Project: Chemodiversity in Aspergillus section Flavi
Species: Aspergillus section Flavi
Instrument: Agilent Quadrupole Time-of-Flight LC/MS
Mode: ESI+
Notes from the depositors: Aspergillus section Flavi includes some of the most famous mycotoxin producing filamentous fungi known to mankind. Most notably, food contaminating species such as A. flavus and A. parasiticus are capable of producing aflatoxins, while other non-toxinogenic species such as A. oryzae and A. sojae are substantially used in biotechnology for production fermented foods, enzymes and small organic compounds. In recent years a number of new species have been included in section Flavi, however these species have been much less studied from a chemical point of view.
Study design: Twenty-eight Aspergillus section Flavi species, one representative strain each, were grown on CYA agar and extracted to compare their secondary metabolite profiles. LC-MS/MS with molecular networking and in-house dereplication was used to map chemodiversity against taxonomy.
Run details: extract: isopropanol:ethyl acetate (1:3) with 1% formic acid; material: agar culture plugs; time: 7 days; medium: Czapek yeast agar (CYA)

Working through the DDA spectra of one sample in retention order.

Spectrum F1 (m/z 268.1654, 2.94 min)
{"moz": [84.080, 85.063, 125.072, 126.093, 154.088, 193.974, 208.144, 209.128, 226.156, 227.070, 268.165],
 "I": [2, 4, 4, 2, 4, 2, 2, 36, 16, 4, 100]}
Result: Likely formula C13H21N3O3 ([M+H]+, ion C13H22N3O3+). Likely class: Carboxylic acids and derivatives. (p = 0.91).
Possible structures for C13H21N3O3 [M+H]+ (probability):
CC(=O)NCCCCC1NC(=O)C2CCCN2C1=O (in silico), p=0.21
something else, p=0.79
Peak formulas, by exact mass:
268.165 C13H22N3O3+ (precursor)
209.128 C11H17N2O2+ (C2H5NO lost)
208.144 C11H18N3O+ (C2H4O2 lost)
84.080 C5H10N+ (C8H12N2O3 lost)

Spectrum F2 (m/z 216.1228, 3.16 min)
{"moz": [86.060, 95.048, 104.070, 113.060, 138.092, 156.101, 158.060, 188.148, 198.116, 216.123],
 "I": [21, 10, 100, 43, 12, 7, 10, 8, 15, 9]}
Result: Likely formula C10H17NO4 ([M+H]+, ion C10H18NO4+). Likely class: Carboxylic acids and derivatives. (p = 0.88).
Possible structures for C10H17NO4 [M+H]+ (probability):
Fuscoatramide, CC(=CC(=O)NCCCC(=O)O)CCO, p=0.16
CC(=O)CCCC(=O)NCCCC(=O)O (in silico), p=0.03
something else, p=0.81
Peak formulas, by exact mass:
216.123 C10H18NO4+ (precursor)
156.101 C8H14NO2+ (C2H4O2 lost)
138.092 C8H12NO+ (C2H6O3 lost)
113.060 C6H9O2+ (C4H9NO2 lost)
104.070 C4H10NO2+ (C6H8O2 lost)
95.048 C6H7O+ (C4H11NO3 lost)
86.060 C4H8NO+ (C6H10O3 lost)

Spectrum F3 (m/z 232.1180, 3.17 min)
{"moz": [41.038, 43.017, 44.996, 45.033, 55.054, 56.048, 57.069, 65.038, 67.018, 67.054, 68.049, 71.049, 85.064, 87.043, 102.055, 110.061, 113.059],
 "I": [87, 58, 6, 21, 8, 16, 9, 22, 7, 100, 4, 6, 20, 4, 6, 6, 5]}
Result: Likely formula C10H17NO5 ([M+H]+, ion C10H18NO5+). (p = 0.95).
Possible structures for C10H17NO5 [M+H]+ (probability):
CC(=CC(=O)N(O)CCCC(=O)O)CCO (in silico), p=0.15
something else, p=0.85
Peak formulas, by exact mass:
113.059 C6H9O2+ (C4H9NO3 lost)
102.055 C4H8NO2+ (C6H10O3 lost)
87.043 C4H7O2+ (C6H11NO3 lost)
85.064 C5H9O+ (C5H9NO4 lost)
71.049 C4H7O+ (C6H11NO4 lost)
68.049 C4H6N+ (C6H12O5 lost)
67.054 C5H7+ (C5H11NO5 lost)
67.018 C4H3O+ (C6H15NO4 lost)
65.038 C5H5+ (C5H13NO5 lost)
57.069 C4H9+ (C6H9NO5 lost)
56.048 C3H6N+ (C7H12O5 lost)
55.054 C4H7+ (C6H11NO5 lost)
45.033 C2H5O+ (C8H13NO4 lost)
44.996 CHO2+ (C9H17NO3 lost)
43.017 C2H3O+ (C8H15NO4 lost)
41.038 C3H5+ (C7H13NO5 lost)

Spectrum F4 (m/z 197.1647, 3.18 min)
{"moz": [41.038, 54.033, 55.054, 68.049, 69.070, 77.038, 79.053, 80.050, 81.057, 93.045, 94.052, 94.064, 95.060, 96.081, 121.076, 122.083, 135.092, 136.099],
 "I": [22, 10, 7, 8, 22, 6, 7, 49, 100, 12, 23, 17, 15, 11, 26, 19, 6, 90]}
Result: Likely formula C11H20N2O ([M+H]+, ion C11H21N2O+). Likely class: Azoles. (p = 0.97).
Peak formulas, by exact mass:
136.099 C8H12N2+•
135.092 C8H11N2+ (C3H10O lost)
122.083 C7H10N2+•
96.081 C6H10N+ (C5H11NO lost)
95.060 C5H7N2+ (C6H14O lost)
94.052 C5H6N2+•
93.045 C5H5N2+ (C6H16O lost)
80.050 C5H6N+ (C6H15NO lost)
79.053 C6H7+ (C5H14N2O lost)
77.038 C6H5+ (C5H16N2O lost)
69.070 C5H9+ (C6H12N2O lost)
68.049 C4H6N+ (C7H15NO lost)
55.054 C4H7+ (C7H14N2O lost)
54.033 C3H4N+ (C8H17NO lost)
41.038 C3H5+ (C8H16N2O lost)

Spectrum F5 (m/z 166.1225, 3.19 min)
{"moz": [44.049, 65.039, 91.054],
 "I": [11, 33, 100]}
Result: Ion formula C10H16NO+; adduct and structure open. Likely class: Benzene and substituted derivatives. (p = 1.00).
Peak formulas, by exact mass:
91.054 C7H7+ (C3H9NO lost)
65.039 C5H5+ (C5H11NO lost)
44.049 C2H6N+ (C8H10O lost)

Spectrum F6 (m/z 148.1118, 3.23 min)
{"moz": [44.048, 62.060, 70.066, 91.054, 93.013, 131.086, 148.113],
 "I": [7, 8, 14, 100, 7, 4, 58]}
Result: Likely formula C10H13N ([M+H]+, ion C10H14N+). (p = 0.96).
Possible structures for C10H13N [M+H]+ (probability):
4-phenylbut-2-en-2-amine, CC(N)=CCc1ccccc1, p=0.12
2-benzyl-2-methylaziridine, CC1(Cc2ccccc2)CN1, p=0.05
something else, p=0.83
Peak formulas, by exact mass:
148.113 C10H14N+ (precursor)
131.086 C10H11+ (NH3 lost)
91.054 C7H7+ (C3H7N lost)
70.066 C4H8N+ (C6H6 lost)

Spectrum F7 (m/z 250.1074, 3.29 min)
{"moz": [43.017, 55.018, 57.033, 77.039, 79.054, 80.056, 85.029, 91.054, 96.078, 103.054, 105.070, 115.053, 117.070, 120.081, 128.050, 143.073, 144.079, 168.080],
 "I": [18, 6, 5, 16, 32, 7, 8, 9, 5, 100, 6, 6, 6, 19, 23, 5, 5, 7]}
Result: Ion formula C13H16NO4+; adduct and structure open. Likely class: Carboxylic acids and derivatives. Possibly formed in the source. (p = 0.94).
Peak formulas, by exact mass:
168.080 C12H10N+ (CH6O4 lost)
144.079 C10H10N+ (C3H6O4 lost)
128.050 C9H6N+ (C4H10O4 lost)
120.081 C8H10N+ (C5H6O4 lost)
117.070 C9H9+ (C4H7NO4 lost)
115.053 C9H7+ (C4H9NO4 lost)
105.070 C8H9+ (C5H7NO4 lost)
103.054 C8H7+ (C5H9NO4 lost)
91.054 C7H7+ (C6H9NO4 lost)
85.029 C4H5O2+ (C9H11NO2 lost)
79.054 C6H7+ (C7H9NO4 lost)
77.039 C6H5+ (C7H11NO4 lost)
57.033 C3H5O+ (C10H11NO3 lost)
55.018 C3H3O+ (C10H13NO3 lost)
43.017 C2H3O+

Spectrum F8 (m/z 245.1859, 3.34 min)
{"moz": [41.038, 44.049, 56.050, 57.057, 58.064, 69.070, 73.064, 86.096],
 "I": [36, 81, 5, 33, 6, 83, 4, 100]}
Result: Likely formula C12H24N2O3 ([M+H]+, ion C12H25N2O3+). Likely class: Carboxylic acids and derivatives. (p = 0.99).
Peak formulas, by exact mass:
86.096 C5H12N+ (C7H13NO3 lost)
69.070 C5H9+ (C7H16N2O3 lost)
58.064 C3H8N+ (C9H17NO3 lost)
56.050 C3H6N+ (C9H19NO3 lost)
44.049 C2H6N+
41.038 C3H5+

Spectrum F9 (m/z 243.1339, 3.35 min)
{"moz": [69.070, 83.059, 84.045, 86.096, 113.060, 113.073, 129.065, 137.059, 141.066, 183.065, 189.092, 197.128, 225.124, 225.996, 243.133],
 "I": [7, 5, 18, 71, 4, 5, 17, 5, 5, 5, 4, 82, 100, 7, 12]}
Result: Likely formula C11H18N2O4 ([M+H]+, ion C11H19N2O4+). Likely class: Carboxylic acids and derivatives. (p = 0.82).
Possible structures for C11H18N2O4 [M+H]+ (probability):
3-(5-butan-2-yl-3,6-dioxopiperazin-2-yl)propanoic acid, CCC(C)C1NC(=O)C(CCC(=O)O)NC1=O, p=0.07
PyroglutamylIsoleucine, CCC(C)C(NC(=O)C1CCC(=O)N1)C(=O)O, p=0.06
Pyroglutamylleucine, CC(C)CC(NC(=O)C1CCC(=O)N1)C(=O)O, p=0.05
something else, p=0.82
Peak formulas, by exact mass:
243.133 C11H19N2O4+ (precursor)
225.124 C11H17N2O3+ (H2O lost)
197.128 C10H17N2O2+ (CH2O2 lost)
183.065 C9H11O4+ (C2H8N2 lost)
141.066 C6H9N2O2+ (C5H10O2 lost)
137.059 C8H9O2+ (C3H10N2O2 lost)
129.065 C5H9N2O2+ (C6H10O2 lost)
113.060 C6H9O2+ (C5H10N2O2 lost)
86.096 C5H12N+ (C6H7NO4 lost)
84.045 C4H6NO+ (C7H13NO3 lost)
69.070 C5H9+ (C6H10N2O4 lost)

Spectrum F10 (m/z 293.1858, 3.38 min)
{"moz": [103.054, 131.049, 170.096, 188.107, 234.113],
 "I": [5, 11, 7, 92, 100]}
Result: Likely formula C16H25N2O3 ([M]+, ion C16H25N2O3+). Likely class: Carboxylic acids and derivatives. (p = 0.97).
Possible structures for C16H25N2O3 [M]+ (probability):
C[N+](C)(C)CCCC(=O)NC(Cc1ccccc1)C(=O)O (in silico), p=0.22
something else, p=0.78
Peak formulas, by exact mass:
234.113 C13H16NO3+ (C3H9N lost)
188.107 C12H14NO+ (C4H11NO2 lost)
131.049 C9H7O+ (C7H18N2O2 lost)
103.054 C8H7+ (C8H18N2O3 lost)

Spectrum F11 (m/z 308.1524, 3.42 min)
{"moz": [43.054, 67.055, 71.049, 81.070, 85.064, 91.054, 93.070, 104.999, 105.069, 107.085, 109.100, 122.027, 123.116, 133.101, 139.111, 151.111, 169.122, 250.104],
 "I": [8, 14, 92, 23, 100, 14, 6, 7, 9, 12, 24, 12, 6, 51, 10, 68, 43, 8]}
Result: Likely formula C13H25NO5S ([M+H]+, ion C13H26NO5S+). Likely class: Carboxylic acids and derivatives. (p = 0.96).
Peak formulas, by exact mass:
169.122 C10H17O2+ (C3H9NO3S lost)
151.111 C10H15O+ (C3H11NO4S lost)
139.111 C9H15O+ (C4H11NO4S lost)
133.101 C10H13+ (C3H13NO5S lost)
123.116 C9H15+ (C4H11NO5S lost)
122.027 C3H8NO2S+ (C10H18O3 lost)
109.100 C8H13+ (C5H13NO5S lost)
107.085 C8H11+
105.069 C8H9+
104.999 C3H5O2S+
93.070 C7H9+
91.054 C7H7+
85.064 C5H9O+
81.070 C6H9+
71.049 C4H7O+
67.055 C5H7+
43.054 C3H7+

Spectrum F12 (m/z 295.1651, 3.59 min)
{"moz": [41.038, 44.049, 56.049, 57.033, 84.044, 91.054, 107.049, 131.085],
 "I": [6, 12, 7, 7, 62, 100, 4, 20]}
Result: Likely formula C15H22N2O4 ([M+H]+, ion C15H23N2O4+). Likely class: Carboxylic acids and derivatives. (p = 0.98).
Peak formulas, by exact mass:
131.085 C10H11+ (C5H12N2O4 lost)
107.049 C7H7O+ (C8H16N2O3 lost)
91.054 C7H7+
84.044 C4H6NO+
57.033 C3H5O+
56.049 C3H6N+
44.049 C2H6N+
41.038 C3H5+

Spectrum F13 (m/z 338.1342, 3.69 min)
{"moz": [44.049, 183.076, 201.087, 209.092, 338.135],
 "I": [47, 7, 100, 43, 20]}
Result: Likely formula C15H19N3O6 ([M+H]+, ion C15H20N3O6+). Likely class: Carboxylic acids and derivatives. (p = 0.99).
Peak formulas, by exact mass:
338.135 C15H20N3O6+ (precursor)
209.092 C10H13N2O3+ (C5H7NO3 lost)
201.087 C8H13N2O4+ (C7H7NO2 lost)
183.076 C8H11N2O3+ (C7H9NO3 lost)
44.049 C2H6N+

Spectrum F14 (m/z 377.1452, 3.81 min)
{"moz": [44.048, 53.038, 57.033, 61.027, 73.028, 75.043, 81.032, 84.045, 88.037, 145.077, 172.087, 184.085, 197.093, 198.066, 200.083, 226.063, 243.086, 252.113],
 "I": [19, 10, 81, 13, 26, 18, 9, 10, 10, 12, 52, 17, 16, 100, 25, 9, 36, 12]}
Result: Level 3: C17H20N4O6 | [M+H]+ | Riboflavin or isomer | Cc1cc2nc3c(=O)[nH]c(=O)nc-3n(CC(O)C(O)C(O)CO)c2cc1C. Class: Organoheterocyclic compounds / Pteridines and derivatives.
Peak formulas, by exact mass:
200.083 C13H12O2+•
198.066 C11H8N3O+ (C6H13NO5 lost)
197.093 C12H11N3+•
172.087 C10H10N3+
145.077 C9H9N2+
75.043 C3H7O2+
73.028 C3H5O2+
61.027 C2H5O2+
57.033 C3H5O+
53.038 C4H5+

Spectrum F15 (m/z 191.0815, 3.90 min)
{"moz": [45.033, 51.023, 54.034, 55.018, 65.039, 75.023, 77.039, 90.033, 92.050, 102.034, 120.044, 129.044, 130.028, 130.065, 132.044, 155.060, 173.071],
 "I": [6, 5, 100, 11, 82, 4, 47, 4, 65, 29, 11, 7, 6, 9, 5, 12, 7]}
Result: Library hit: 2-[(1S)-1-hydroxyethyl]-1H-quinazolin-4-one; C10H10N2O2; [M+H]+; C(C)(O)c1nc(=O)c2ccccc2[nH]1. (Organoheterocyclic compounds > Diazanaphthalenes).
Peak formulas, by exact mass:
173.071 C10H9N2O+ (H2O lost)
155.060 C10H7N2+ (2 H2O lost)
132.044 C8H6NO+ (C2H5NO lost)
130.065 C9H8N+ (CH3NO2 lost)
129.044 C8H5N2+ (C2H6O2 lost)
120.044 C7H6NO+ (C3H5NO lost)
102.034 C7H4N+ (C3H7NO2 lost)
92.050 C6H6N+ (C4H5NO2 lost)
90.033 C6H4N+ (C4H7NO2 lost)
77.039 C6H5+ phenyl
65.039 C5H5+ (C5H6N2O2 lost)
55.018 C3H3O+ (C7H8N2O lost)
54.034 C3H4N+ (C7H7NO2 lost)
51.023 C4H3+ (C6H8N2O2 lost)
45.033 C2H5O+ (C8H6N2O lost)

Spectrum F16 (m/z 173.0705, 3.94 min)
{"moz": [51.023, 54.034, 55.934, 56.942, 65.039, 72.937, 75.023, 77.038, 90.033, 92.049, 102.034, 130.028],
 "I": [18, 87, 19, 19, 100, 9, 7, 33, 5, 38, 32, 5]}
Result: Likely formula C10H8N2O ([M+H]+, ion C10H9N2O+). (p = 0.86).
Possible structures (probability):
2-ethenyl-3H-quinazolin-4-one, C=Cc1nc2ccccc2c(=O)[nH]1 as [M+H]+, p=0.15
2-[(1S)-1-hydroxyethyl]-1H-quinazolin-4-one, CC(O)c1nc(O)c2ccccc2n1 as [M+H-H2O]+, p=0.12
1,2-dihydroazeto[2,1-b]quinazolin-8-one, O=c1c2ccccc2nc2n1CC2 as [M+H]+, p=0.11
something else, p=0.62
Peak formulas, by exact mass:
102.034 C7H4N+ (C3H5NO lost)
92.049 C6H6N+ (C4H3NO lost)
90.033 C6H4N+ (C4H5NO lost)
77.038 C6H5+ (C4H4N2O lost)
65.039 C5H5+ (C5H4N2O lost)
54.034 C3H4N+ (C7H5NO lost)
51.023 C4H3+ (C6H6N2O lost)

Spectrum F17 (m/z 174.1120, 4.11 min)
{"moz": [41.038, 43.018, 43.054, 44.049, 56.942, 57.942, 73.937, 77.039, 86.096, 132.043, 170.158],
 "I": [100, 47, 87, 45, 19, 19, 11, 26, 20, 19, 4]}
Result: Formula C8H15NO3, ion [M+H]+. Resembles N-acetyl-l-leucine (CC(O)=NC(CC(C)C)C(=O)O) but not peak for peak; possibly an isomer. Class: Carboxylic acids and derivatives.
Peak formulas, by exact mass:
86.096 C5H12N+ (C3H4O3 lost)
44.049 C2H6N+ (C6H10O3 lost)
43.054 C3H7+ (C5H9NO3 lost)
43.018 C2H3O+ (C6H13NO2 lost)
41.038 C3H5+ (C5H11NO3 lost)

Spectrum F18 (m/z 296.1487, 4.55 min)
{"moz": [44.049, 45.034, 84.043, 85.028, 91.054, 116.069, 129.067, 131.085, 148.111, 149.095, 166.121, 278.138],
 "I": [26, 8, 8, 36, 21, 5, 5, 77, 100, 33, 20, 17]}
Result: Ion formula C15H22NO5+; adduct and structure open. (p = 0.98).
Peak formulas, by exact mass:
278.138 C15H20NO4+ (H2O lost)
166.121 C10H16NO+ (C5H6O4 lost)
149.095 C10H13O+ (C5H9NO4 lost)
148.111 C10H14N+ (C5H8O5 lost)
131.085 C10H11+ (C5H11NO5 lost)
116.069 C5H10NO2+ (C10H12O3 lost)
91.054 C7H7+
85.028 C4H5O2+
84.043 C4H6NO+
45.034 C2H5O+
44.049 C2H6N+

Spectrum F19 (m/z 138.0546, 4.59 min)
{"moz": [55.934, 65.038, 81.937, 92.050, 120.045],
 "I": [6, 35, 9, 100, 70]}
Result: Ion formula C7H8NO2+; adduct and structure open. Likely class: Benzene and substituted derivatives. (p = 1.00).
Peak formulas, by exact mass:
120.045 C7H6NO+ (H2O lost)
92.050 C6H6N+ (CH2O2 lost)
65.038 C5H5+ (C2H3NO2 lost)

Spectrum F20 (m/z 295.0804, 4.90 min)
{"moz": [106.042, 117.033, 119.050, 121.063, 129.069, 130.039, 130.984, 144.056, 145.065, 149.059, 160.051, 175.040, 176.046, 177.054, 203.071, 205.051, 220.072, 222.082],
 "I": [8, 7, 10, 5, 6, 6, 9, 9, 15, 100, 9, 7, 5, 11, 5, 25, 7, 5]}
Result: [M+H]+ of C14H14O7; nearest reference COc1cc(OC)c2c(=O)oc(CC(O)C(=O)O)cc2c1, or a close isomer. Belongs to Phenylpropanoids and polyketides > Isocoumarins and derivatives.
Peak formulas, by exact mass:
203.071 C12H11O3+ (C2H4O4 lost)
177.054 C10H9O3+ (C4H6O4 lost)
149.059 C9H9O2+ (C5H6O5 lost)
145.065 C10H9O+ (C4H6O6 lost)

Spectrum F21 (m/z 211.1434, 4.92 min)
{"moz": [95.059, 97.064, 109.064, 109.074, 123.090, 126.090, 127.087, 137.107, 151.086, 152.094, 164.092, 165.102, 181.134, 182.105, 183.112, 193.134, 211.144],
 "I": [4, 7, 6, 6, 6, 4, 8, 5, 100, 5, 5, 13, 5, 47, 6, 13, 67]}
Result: Ion formula C11H19N2O2+; adduct and structure open. Likely class: Diazines. (p = 1.00).
Peak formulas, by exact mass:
211.144 C11H19N2O2+ (precursor)
193.134 C11H17N2O+ (H2O lost)
183.112 C9H15N2O2+ (C2H4 lost)
182.105 C9H14N2O2+•
181.134 C10H17N2O+ (CH2O lost)
165.102 C9H13N2O+ (C2H6O lost)
151.086 C8H11N2O+ (C3H8O lost)
137.107 C8H13N2+ (C3H6O2 lost)
127.087 C6H11N2O+ (C5H8O lost)
123.090 C7H11N2+ (C4H8O2 lost)
109.064 C7H9O+ (C4H10N2O lost)
97.064 C6H9O+ (C5H10N2O lost)

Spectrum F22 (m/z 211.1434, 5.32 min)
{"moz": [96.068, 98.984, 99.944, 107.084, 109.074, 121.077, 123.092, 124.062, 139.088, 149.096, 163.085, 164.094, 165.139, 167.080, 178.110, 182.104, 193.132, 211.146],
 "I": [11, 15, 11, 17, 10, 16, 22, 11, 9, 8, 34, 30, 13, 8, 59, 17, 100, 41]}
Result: Likely formula C11H18N2O2 ([M+H]+, ion C11H19N2O2+). (p = 0.99).
Possible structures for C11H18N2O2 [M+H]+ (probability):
CCC(C)(O)c1cnc(C(C)C)c(=O)[nH]1 (in silico), p=0.09
CCC(C)c1ncc(C(C)(C)O)[nH]c1=O (in silico), p=0.04
something else, p=0.87
Peak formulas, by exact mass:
211.146 C11H19N2O2+ (precursor)
193.132 C11H17N2O+ (H2O lost)
182.104 C9H14N2O2+•
178.110 C10H14N2O+•
167.080 C8H11N2O2+ (C3H8 lost)
165.139 C10H17N2+ (CH2O2 lost)
164.094 C9H12N2O+•
163.085 C9H11N2O+ (C2H8O lost)
149.096 C10H13O+ (CH6N2O lost)
124.062 C6H8N2O+•
123.092 C7H11N2+ (C4H8O2 lost)

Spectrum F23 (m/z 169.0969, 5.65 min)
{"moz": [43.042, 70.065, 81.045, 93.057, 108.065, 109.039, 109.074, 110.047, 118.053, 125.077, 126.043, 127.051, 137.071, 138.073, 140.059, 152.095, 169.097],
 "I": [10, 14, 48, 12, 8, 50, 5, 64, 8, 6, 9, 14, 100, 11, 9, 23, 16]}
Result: Likely formula C8H12N2O2 ([M+H]+, ion C8H13N2O2+). Likely class: Diazines. (p = 0.99).
Peak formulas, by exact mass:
169.097 C8H13N2O2+ (precursor)
152.095 C8H12N2O+•
137.071 C7H9N2O+ (CH4O lost)
127.051 C5H7N2O2+ (C3H6 lost)
110.047 C5H6N2O+•
109.039 C5H5N2O+ (C3H8O lost)
93.057 C6H7N+•
81.045 C4H5N2+ (C4H8O2 lost)
70.065 C4H8N+ (C4H5NO2 lost)

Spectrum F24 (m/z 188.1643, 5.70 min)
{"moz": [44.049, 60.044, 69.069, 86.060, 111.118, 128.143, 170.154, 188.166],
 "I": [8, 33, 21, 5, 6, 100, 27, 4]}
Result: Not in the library, but it fragments like N-(10-hydroxy-10-methylundecyl)acetamide (CC(=O)NCCCCCCCCCC(C)(C)O) offset by -56.0626 = -C4H8. Ion C10H22NO2+, neutral C10H21NO2. The link is tentative.
Peak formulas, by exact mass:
170.154 C10H20NO+ (H2O lost)
128.143 C8H18N+ (C2H4O2 lost)
86.060 C4H8NO+ (C6H14O lost)
69.069 C5H9+ (C5H13NO2 lost)
60.044 C2H6NO+ (C8H16O lost)
44.049 C2H6N+ (C8H16O2 lost)

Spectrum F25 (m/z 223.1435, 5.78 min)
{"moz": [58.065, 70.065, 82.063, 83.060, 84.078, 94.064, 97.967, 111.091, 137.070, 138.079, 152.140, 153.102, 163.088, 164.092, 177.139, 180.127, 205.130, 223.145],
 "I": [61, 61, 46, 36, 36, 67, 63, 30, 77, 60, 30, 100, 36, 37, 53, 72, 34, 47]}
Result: Ion formula C12H19N2O2+; adduct and structure open. (p = 0.98).
Peak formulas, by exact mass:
223.145 C12H19N2O2+ (precursor)
177.139 C11H17N2+ (CH2O2 lost)
153.102 C8H13N2O+ (C4H6O lost)
138.079 C7H10N2O+•
137.070 C7H9N2O+ (C5H10O lost)
111.091 C6H11N2+ (C6H8O2 lost)
94.064 C6H8N+ (C6H11NO2 lost)
83.060 C4H7N2+ (C8H12O2 lost)
70.065 C4H8N+ (C8H11NO2 lost)
58.065 C3H8N+ (C9H11NO2 lost)

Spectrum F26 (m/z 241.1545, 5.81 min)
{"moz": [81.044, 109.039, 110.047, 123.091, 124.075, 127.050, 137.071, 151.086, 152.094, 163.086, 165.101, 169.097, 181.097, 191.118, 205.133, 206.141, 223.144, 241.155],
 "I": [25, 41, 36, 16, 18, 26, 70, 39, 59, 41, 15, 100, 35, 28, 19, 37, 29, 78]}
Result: Likely formula C12H20N2O3 ([M+H]+, ion C12H21N2O3+). Likely class: Diazines. (p = 0.97).
Possible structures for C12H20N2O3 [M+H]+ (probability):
Neohydroxyaspergillic Acid, CC(C)Cc1ncc(C(O)C(C)C)n(O)c1=O, p=0.19
CCC(C)(O)c1cnc(CC(C)C)c(=O)n1O, p=0.16
something else, p=0.65
Peak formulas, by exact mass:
241.155 C12H21N2O3+ (precursor)
223.144 C12H19N2O2+ (H2O lost)
206.141 C12H18N2O+•
205.133 C12H17N2O+ (2 H2O lost)
191.118 C11H15N2O+ (CH6O2 lost)
181.097 C9H13N2O2+ (C3H8O lost)
169.097 C8H13N2O2+ (C4H8O lost)
165.101 C9H13N2O+ (C3H8O2 lost)
163.086 C9H11N2O+ (C3H10O2 lost)
152.094 C8H12N2O+•
151.086 C8H11N2O+ (C4H10O2 lost)
137.071 C7H9N2O+ (C5H12O2 lost)
127.050 C5H7N2O2+ (C7H14O lost)
124.075 C7H10NO+ (C5H11NO2 lost)
123.091 C7H11N2+ (C5H10O3 lost)
110.047 C5H6N2O+•
109.039 C5H5N2O+ (C7H16O2 lost)
81.044 C4H5N2+ (C8H16O3 lost)

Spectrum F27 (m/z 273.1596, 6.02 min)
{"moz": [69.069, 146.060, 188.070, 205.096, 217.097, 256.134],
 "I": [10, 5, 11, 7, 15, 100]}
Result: Likely formula C16H20N2O2 ([M+H]+, ion C16H21N2O2+). Likely class: Indoles and derivatives. (p = 0.98).
Possible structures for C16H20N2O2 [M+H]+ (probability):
CC(C)=CCc1cccc2[nH]cc(CC(N)C(=O)O)c12, p=0.17
R-n-dmat, C=CC(C)(C)n1cc(CC(N)C(=O)O)c2ccccc21, p=0.12
2-amino-3-[1-(3-methylbut-2-enyl)indol-3-yl]propanoic acid, CC(C)=CCn1cc(CC(N)C(=O)O)c2ccccc21, p=0.04
7-(3-methylbut-2-enyl)-tryptophan, CC(C)=CCc1cccc2c(CC(N)C(=O)O)c[nH]c12, p=0.04
CC(C)=CCc1ccc2c(CC(N)C(=O)O)c[nH]c2c1, p=0.04
something else, p=0.59
Peak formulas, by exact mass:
256.134 C16H18NO2+ (NH3 lost)
217.097 C12H13N2O2+ (C4H8 lost)
205.096 C11H13N2O2+ (C5H8 lost)
188.070 C11H10NO2+ (C5H11N lost)
146.060 C9H8NO+ (C7H13NO lost)
69.069 C5H9+

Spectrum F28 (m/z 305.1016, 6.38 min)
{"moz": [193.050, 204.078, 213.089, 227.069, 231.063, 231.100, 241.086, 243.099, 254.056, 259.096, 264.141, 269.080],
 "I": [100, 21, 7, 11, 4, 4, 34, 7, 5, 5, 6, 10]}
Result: Likely formula C16H16O6 ([M+H]+, ion C16H17O6+). (p = 0.93).
Peak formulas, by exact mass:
269.080 C16H13O4+ (2 H2O lost)
259.096 C15H15O4+ (CH2O2 lost)
241.086 C15H13O3+ (CH2O2 + H2O lost)
231.100 C14H15O3+ (C2H2O3 lost)
227.069 C14H11O3+ (C2H6O3 lost)
213.089 C14H13O2+ (C2H4O4 lost)
204.078 C12H12O3+•
193.050 C10H9O4+ (C6H8O2 lost)

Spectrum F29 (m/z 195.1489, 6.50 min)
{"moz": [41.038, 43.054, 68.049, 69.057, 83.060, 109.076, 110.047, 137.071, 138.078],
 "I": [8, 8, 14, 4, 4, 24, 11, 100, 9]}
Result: Ion formula C11H19N2O+; adduct and structure open. (p = 1.00).
Peak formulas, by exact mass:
137.071 C7H9N2O+ (C4H10 lost)
110.047 C5H6N2O+•
109.076 C6H9N2+ (C5H10O lost)
83.060 C4H7N2+ (C7H12O lost)
68.049 C4H6N+ (C7H13NO lost)
43.054 C3H7+ (C8H12N2O lost)
41.038 C3H5+ (C8H14N2O lost)
